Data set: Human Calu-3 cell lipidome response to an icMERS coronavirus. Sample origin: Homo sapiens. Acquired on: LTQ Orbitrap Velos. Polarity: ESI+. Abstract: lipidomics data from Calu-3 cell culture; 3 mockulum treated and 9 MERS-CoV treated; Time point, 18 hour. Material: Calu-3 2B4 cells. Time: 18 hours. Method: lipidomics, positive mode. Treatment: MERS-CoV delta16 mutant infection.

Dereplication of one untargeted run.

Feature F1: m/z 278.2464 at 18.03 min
95.085 119 C7H11+
107.085 38 C8H11+
109.101 133 C8H13+
121.101 62 C9H13+
123.117 129 C9H15+
124.112 77 C8H14N+
128.107 34 C7H14NO+
133.101 32
135.117 80 C10H15+
137.132 82 C10H17+
138.091 31
147.117 39 C11H15+
149.132 92 C11H17+
151.148 39 C11H19+
152.107 80 C9H14NO+
156.138 33 C9H18NO+
159.116 37
161.132 41 C12H17+
163.148 112 C12H19+
173.132 50
177.163 71 C13H21+
180.138 30
187.148 51
233.226 39 C17H29+ (CH3NO lost)
243.210 320 C18H27+ (H2O + NH3 lost)
260.237 41 C18H30N+ (H2O lost)
261.221 806 C18H29O+ (NH3 lost)
278.247 999 C18H32NO+ (precursor)
Interpretation: Composition C18H32NO+; not identified further.

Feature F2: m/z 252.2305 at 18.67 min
95.085 12 C7H11+
97.100 8 C7H13+
109.101 15 C8H13+
114.091 5
121.102 7 C9H13+
123.116 12 C9H15+
128.107 7 C7H14NO+
133.100 8 C10H13+
135.117 10 C10H15+
137.132 11 C10H17+
147.117 10
149.133 6
151.148 8 C11H19+
156.139 6
161.132 11
193.195 42 C14H25+ (C2H5NO lost)
217.195 106 C16H25+ (H2O + NH3 lost)
235.205 150 C16H27O+ (NH3 lost)
252.232 999 C16H30NO+ (precursor)
Interpretation: Composition C16H30NO+; not identified further. Likely class: Fatty Acyls.

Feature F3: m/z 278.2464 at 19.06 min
95.085 138 C7H11+
107.085 43 C8H11+
109.101 154 C8H13+
121.101 70 C9H13+
123.117 163 C9H15+
128.107 45 C7H14NO+
133.101 34
135.117 92 C10H15+
137.132 98 C10H17+
142.123 44 C8H16NO+
145.101 33
147.117 46 C11H15+
149.132 110 C11H17+
151.148 51 C11H19+
156.138 41 C9H18NO+
159.117 44
161.132 50 C12H17+
163.148 124 C12H19+
165.127 29
170.154 32
173.132 73
177.127 33
177.164 85 C13H21+
187.148 57
233.226 48 C17H29+ (CH3NO lost)
243.211 386 C18H27+ (H2O + NH3 lost)
261.221 999 C18H29O+ (NH3 lost)
278.248 932 C18H32NO+ (precursor)
Interpretation: Composition C18H32NO+; not identified further.

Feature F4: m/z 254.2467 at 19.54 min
95.085 42 C7H11+
97.065 23 C6H9O+
97.101 69 C7H13+
100.076 40 C5H10NO+
107.086 20 C8H11+
109.101 43 C8H13+
111.081 32 C7H11O+
111.117 36 C8H15+
114.091 75 C6H12NO+
121.101 46 C9H13+
123.117 43 C9H15+
125.096 35 C8H13O+
128.107 62 C7H14NO+
135.117 76 C10H15+
137.133 32 C10H17+
139.112 35 C9H15O+
142.123 45 C8H16NO+
149.133 76
153.128 27 C10H17O+
156.139 37 C9H18NO+ (C7H14 lost)
163.149 60
167.143 22 C11H19O+ (C5H13N lost)
170.154 31 C10H20NO+ (C6H12 lost)
184.170 30 C11H22NO+ (C5H10 lost)
198.186 26 C12H24NO+ (C4H8 lost)
219.211 279 C16H27+ (H2O + NH3 lost)
237.222 238 C16H29O+ (NH3 lost)
254.248 999 C16H32NO+ (precursor)
Interpretation: Composition C16H32NO+; not identified further. Likely class: Fatty Acyls.

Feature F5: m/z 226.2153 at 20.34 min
95.085 32 C7H11+
97.064 16 C6H9O+
97.101 34 C7H13+
100.075 27 C5H10NO+
107.085 13 C8H11+
109.101 42 C8H13+
111.080 24 C7H11O+
111.117 39 C8H15+
114.091 50 C6H12NO+
121.101 33 C9H13+
123.117 17 C9H15+
125.096 24 C8H13O+
125.132 10
128.107 38 C7H14NO+ (C7H14 lost)
135.117 56
137.132 9
139.112 23 C9H15O+ (C5H13N lost)
142.122 28 C8H16NO+ (C6H12 lost)
149.132 25 C11H17+ (C3H11NO lost)
151.148 7
153.127 14 C10H17O+ (C4H11N lost)
156.138 22 C9H18NO+ (C5H10 lost)
167.153 18
167.179 9
170.154 20 C10H20NO+ (C4H8 lost)
191.179 275 C14H23+ (H2O + NH3 lost)
209.190 250 C14H25O+ (NH3 lost)
226.216 999 C14H28NO+ (precursor)
Interpretation: Composition C14H28NO+; not identified further. Likely class: Fatty Acyls.

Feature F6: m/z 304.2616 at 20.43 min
95.085 48 C7H11+
105.070 39 C8H9+
107.085 38 C8H11+
109.101 39 C8H13+
119.085 63 C9H11+
121.101 119 C9H13+
123.117 30 C9H15+
133.101 59 C10H13+
135.117 115 C10H15+
145.101 27 C11H13+
147.117 53 C11H15+
149.132 138 C11H17+
159.117 30 C12H15+
161.132 79 C12H17+
163.148 165 C12H19+
173.132 48 C13H17+
175.148 116 C13H19+
177.164 91 C13H21+
185.133 28
187.148 32 C14H19+
189.164 95 C14H21+
199.148 38
203.179 52 C15H23+
269.226 136 C20H29+ (H2O + NH3 lost)
285.298 68
286.301 60
287.237 677 C20H31O+ (NH3 lost)
304.263 999 C20H34NO+ (precursor)
Interpretation: Composition C20H34NO+; not identified further. Likely class: Fatty Acyls.

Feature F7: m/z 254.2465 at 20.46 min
95.085 53 C7H11+
97.065 31 C6H9O+
97.101 96 C7H13+
100.075 51 C5H10NO+
107.085 26 C8H11+
109.101 55 C8H13+
111.080 42 C7H11O+
111.117 54 C8H15+
114.091 97 C6H12NO+
121.101 62 C9H13+
123.117 55 C9H15+
125.096 42 C8H13O+
128.107 75 C7H14NO+
135.117 96 C10H15+
137.133 40 C10H17+
139.112 41 C9H15O+
142.123 55 C8H16NO+
149.133 90
153.128 31 C10H17O+
156.138 40 C9H18NO+ (C7H14 lost)
163.148 61
170.154 38 C10H20NO+ (C6H12 lost)
177.164 23 C13H21+ (C3H11NO lost)
184.170 30 C11H22NO+ (C5H10 lost)
198.185 29 C12H24NO+ (C4H8 lost)
219.211 366 C16H27+ (H2O + NH3 lost)
237.221 303 C16H29O+ (NH3 lost)
254.248 999 C16H32NO+ (precursor)
Interpretation: C16H32NO+; most likely C16H31NO as [M+H]+. No structure assigned. Likely class: Fatty Acyls.

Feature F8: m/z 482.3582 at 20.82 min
104.107 846 C5H14NO+
105.110 11
125.000 22 C2H6O4P+
181.026 11 C5H10O5P+
184.073 138 C5H15NO4P+
240.099 15 C8H19NO5P+
241.103 9
482.359 999 C24H53NO6P+ (precursor)
Interpretation: [M+H]+ of LPC O-16:0, C24H52NO6P; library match, given at the level the spectrum supports. Alternative with the same formula: PC O-16:0.

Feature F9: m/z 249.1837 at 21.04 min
95.085 15 C7H11+
107.049 9 C7H7O+
109.101 62 C8H13+
121.101 8 C9H13+
123.080 8 C8H11O+
123.117 11 C9H15+
135.080 174 C9H11O+
135.117 8 C10H15+
137.132 8 C10H17+
147.080 19 C10H11O+
147.117 7 C11H15+
149.096 69 C10H13O+
151.075 79 C9H11O2+ (C7H14 lost)
151.148 8 C11H19+ (C5H6O2 lost)
161.096 28 C11H13O+ (C5H12O lost)
161.133 7
163.112 14 C11H15O+ (C5H10O lost)
165.091 23 C10H13O2+ (C6H12 lost)
175.112 161 C12H15O+ (C4H10O lost)
177.127 15 C12H17O+ (C4H8O lost)
179.107 57 C11H15O2+ (C5H10 lost)
189.127 15 C13H17O+ (C3H8O lost)
191.144 7 C13H19O+ (C3H6O lost)
193.122 18 C12H17O2+ (C4H8 lost)
205.159 7 C14H21O+ (C2H4O lost)
231.174 71 C16H23O+ (H2O lost)
231.210 33
249.184 999 C16H25O2+ (precursor)
Interpretation: C16H25O2+; most likely C16H24O2 as [M+H]+. No structure assigned.

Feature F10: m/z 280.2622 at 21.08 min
95.085 134 C7H11+
97.101 71 C7H13+
100.075 41 C5H10NO+
109.101 145 C8H13+
114.091 72 C6H12NO+
121.101 64 C9H13+
123.117 103 C9H15+
128.107 87 C7H14NO+
133.101 59 C10H13+
135.117 78 C10H15+
137.133 74 C10H17+
142.123 69 C8H16NO+
147.117 60 C11H15+
149.133 100 C11H17+
151.148 73 C11H19+
156.138 62 C9H18NO+
161.133 74
163.148 81 C12H19+
165.164 92 C12H21+
170.154 59 C10H20NO+
175.148 64
179.179 74 C13H23+
184.170 64 C11H22NO+ (C7H12 lost)
189.164 51
198.185 52 C12H24NO+ (C6H10 lost)
245.226 599 C18H29+ (H2O + NH3 lost)
263.237 896 C18H31O+ (NH3 lost)
280.264 999 C18H34NO+ (precursor)
Interpretation: Composition C18H34NO+; not identified further.

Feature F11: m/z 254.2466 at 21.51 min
95.085 52 C7H11+
97.064 30 C6H9O+
97.101 93 C7H13+
100.075 44 C5H10NO+
107.085 25 C8H11+
109.101 50 C8H13+
111.080 43 C7H11O+
111.117 50 C8H15+
114.091 86 C6H12NO+
121.101 59 C9H13+
123.117 54 C9H15+
125.096 42 C8H13O+
128.107 72 C7H14NO+
135.117 101 C10H15+
137.132 38 C10H17+
139.112 38 C9H15O+
142.122 50 C8H16NO+
149.132 90
153.127 29 C10H17O+
156.138 41 C9H18NO+ (C7H14 lost)
163.148 60
167.143 25 C11H19O+ (C5H13N lost)
170.154 33 C10H20NO+ (C6H12 lost)
184.169 29 C11H22NO+ (C5H10 lost)
198.185 26 C12H24NO+ (C4H8 lost)
219.210 351 C16H27+ (H2O + NH3 lost)
237.221 300 C16H29O+ (NH3 lost)
254.247 999 C16H32NO+ (precursor)
Interpretation: C16H32NO+; most likely C16H31NO as [M+H]+. No structure assigned. Likely class: Fatty Acyls.

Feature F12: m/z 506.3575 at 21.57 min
104.107 227 C5H14NO+
125.000 23 C2H6O4P+
166.062 9 C5H13NO3P+
181.026 70 C5H10O5P+
184.073 90 C5H15NO4P+
240.099 101 C8H19NO5P+
365.305 13 C23H41O3+
446.272 7
506.359 999 C26H53NO6P+ (precursor)
Interpretation: Lipid LPC O-18:2 (C26H52NO6P, [M+H]+); chains and positions are not fixed.

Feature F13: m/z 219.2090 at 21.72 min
91.054 7 C7H7+
93.069 62 C7H9+
95.085 21 C7H11+
107.085 94 C8H11+
109.101 20 C8H13+
121.101 105 C9H13+ (C7H14 lost)
123.117 15 C9H15+ (C7H12 lost)
135.117 108 C10H15+ (C6H12 lost)
137.132 18 C10H17+ (C6H10 lost)
149.132 81 C11H17+ (C5H10 lost)
151.148 7 C11H19+ (C5H8 lost)
163.148 63 C12H19+ (C4H8 lost)
175.111 5
177.163 25 C13H21+ (C3H6 lost)
191.179 5 C14H23+ (C2H4 lost)
219.210 999 C16H27+ (precursor)
Interpretation: Composition C16H27+; not identified further.

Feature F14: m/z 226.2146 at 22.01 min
93.070 16
95.085 69 C7H11+
97.064 35 C6H9O+
97.101 85 C7H13+
100.075 60 C5H10NO+
107.085 36 C8H11+
109.101 80 C8H13+
111.080 51 C7H11O+
111.117 88 C8H15+
114.091 103 C6H12NO+
121.101 77 C9H13+
123.117 35 C9H15+
125.096 53 C8H13O+
125.132 27 C9H17+
128.107 74 C7H14NO+ (C7H14 lost)
135.117 122
139.112 45 C9H15O+ (C5H13N lost)
142.122 49 C8H16NO+ (C6H12 lost)
149.132 50 C11H17+ (C3H11NO lost)
151.148 16
153.127 37 C10H17O+ (C4H11N lost)
156.138 39 C9H18NO+ (C5H10 lost)
167.154 51
167.179 17
170.154 39 C10H20NO+ (C4H8 lost)
191.179 449 C14H23+ (H2O + NH3 lost)
209.190 329 C14H25O+ (NH3 lost)
226.216 999 C14H28NO+ (precursor)
Interpretation: Composition C14H28NO+; not identified further. Likely class: Fatty Acyls.

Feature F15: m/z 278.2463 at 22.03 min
95.085 30 C7H11+
107.085 10
109.101 37 C8H13+
121.101 20 C9H13+
123.116 42 C9H15+
128.107 10
135.081 10
135.117 19 C10H15+
137.132 29 C10H17+
142.123 10
145.101 10
149.096 10
149.132 28 C11H17+
151.148 20 C11H19+
156.138 13
161.132 13
163.148 32 C12H19+
173.132 16
177.163 27 C13H21+
182.155 10
187.148 12
196.169 10
219.210 37 C16H27+ (C2H5NO lost)
233.226 20 C17H29+ (CH3NO lost)
243.211 131 C18H27+ (H2O + NH3 lost)
260.235 15
261.221 359 C18H29O+ (NH3 lost)
278.247 999 C18H32NO+ (precursor)
Interpretation: Composition C18H32NO+; not identified further.

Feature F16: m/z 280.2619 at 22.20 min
95.085 129 C7H11+
97.101 68 C7H13+
100.075 45 C5H10NO+
109.101 154 C8H13+
114.091 79 C6H12NO+
121.101 70 C9H13+
123.117 112 C9H15+
128.107 82 C7H14NO+
133.101 72 C10H13+
135.117 82 C10H15+
137.132 71 C10H17+
142.122 70 C8H16NO+
147.117 72 C11H15+
149.132 105 C11H17+
151.148 77 C11H19+
156.138 65 C9H18NO+
161.132 77
163.148 87 C12H19+
165.164 93 C12H21+
170.154 61 C10H20NO+
175.148 76
179.179 79 C13H23+
184.169 67 C11H22NO+ (C7H12 lost)
189.163 51
198.185 54 C12H24NO+ (C6H10 lost)
245.226 622 C18H29+ (H2O + NH3 lost)
263.236 949 C18H31O+ (NH3 lost)
280.263 999 C18H34NO+ (precursor)
Interpretation: Composition C18H34NO+; not identified further.

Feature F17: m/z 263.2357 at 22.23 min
93.069 16 C7H9+
95.085 106 C7H11+
96.088 27
107.085 30 C8H11+
109.101 104 C8H13+
110.104 33
111.080 16 C7H11O+
119.085 20 C9H11+
121.101 36 C9H13+
123.081 14 C8H11O+
123.116 67 C9H15+
124.120 24
133.101 34 C10H13+
134.104 17
135.117 20 C10H15+
137.096 22 C9H13O+
137.132 30 C10H17+
138.136 15
147.117 25 C11H15+
149.132 21 C11H17+
151.112 16 C10H15O+
161.132 21 C12H17+
163.148 15 C12H19+
165.126 13 C11H17O+ (C7H14 lost)
207.174 14 C14H23O+ (C4H8 lost)
245.226 43 C18H29+ (H2O lost)
246.229 65
263.236 999 C18H31O+ (precursor)
Interpretation: Composition C18H31O+; not identified further.

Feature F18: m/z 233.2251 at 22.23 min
93.069 24 C7H9+
95.085 43 C7H11+
97.101 10 C7H13+
107.085 44 C8H11+
109.101 30 C8H13+
121.101 104 C9H13+
123.117 22 C9H15+
135.117 174 C10H15+ (C7H14 lost)
137.132 23 C10H17+ (C7H12 lost)
149.132 142 C11H17+ (C6H12 lost)
151.148 28 C11H19+ (C6H10 lost)
163.148 91 C12H19+ (C5H10 lost)
165.164 11 C12H21+ (C5H8 lost)
177.163 66 C13H21+ (C4H8 lost)
191.179 27 C14H23+ (C3H6 lost)
205.194 8 C15H25+ (C2H4 lost)
233.226 999 C17H29+ (precursor)
Interpretation: Composition C17H29+; not identified further.

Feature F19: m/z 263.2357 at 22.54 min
93.070 12 C7H9+
95.085 108 C7H11+
97.101 10 C7H13+
99.080 10 C6H11O+
105.070 8 C8H9+
107.085 17 C8H11+
109.101 107 C8H13+
113.096 11 C7H13O+
119.085 15 C9H11+
121.101 33 C9H13+
123.117 73 C9H15+
133.101 29 C10H13+
135.117 33 C10H15+
137.132 43 C10H17+
147.117 28 C11H15+
149.132 34 C11H17+
151.148 30 C11H19+
161.132 33 C12H17+
163.148 34 C12H19+
165.164 32 C12H21+ (C6H10O lost)
175.148 27 C13H19+ (C5H12O lost)
177.163 12 C13H21+ (C5H10O lost)
179.179 11 C13H23+ (C5H8O lost)
189.164 18 C14H21+ (C4H10O lost)
207.174 9 C14H23O+ (C4H8 lost)
219.210 8
245.226 196 C18H29+ (H2O lost)
263.236 999 C18H31O+ (precursor)
Interpretation: Composition C18H31O+; not identified further. Likely class: Fatty Acyls.

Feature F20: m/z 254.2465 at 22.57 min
95.085 50 C7H11+
97.064 27 C6H9O+
97.101 82 C7H13+
100.075 46 C5H10NO+
107.085 23 C8H11+
109.101 53 C8H13+
111.080 37 C7H11O+
111.117 41 C8H15+
114.091 81 C6H12NO+
121.101 53 C9H13+
123.117 47 C9H15+
125.096 37 C8H13O+
128.107 65 C7H14NO+
135.117 91 C10H15+
137.132 34 C10H17+
139.112 36 C9H15O+
142.123 46 C8H16NO+
149.132 83
153.127 28 C10H17O+
156.138 37 C9H18NO+ (C7H14 lost)
163.148 59
167.143 21 C11H19O+ (C5H13N lost)
170.154 30 C10H20NO+ (C6H12 lost)
184.170 28 C11H22NO+ (C5H10 lost)
198.185 27 C12H24NO+ (C4H8 lost)
219.211 320 C16H27+ (H2O + NH3 lost)
237.221 259 C16H29O+ (NH3 lost)
254.248 999 C16H32NO+ (precursor)
Interpretation: C16H32NO+; most likely C16H31NO as [M+H]+. No structure assigned. Likely class: Fatty Acyls.
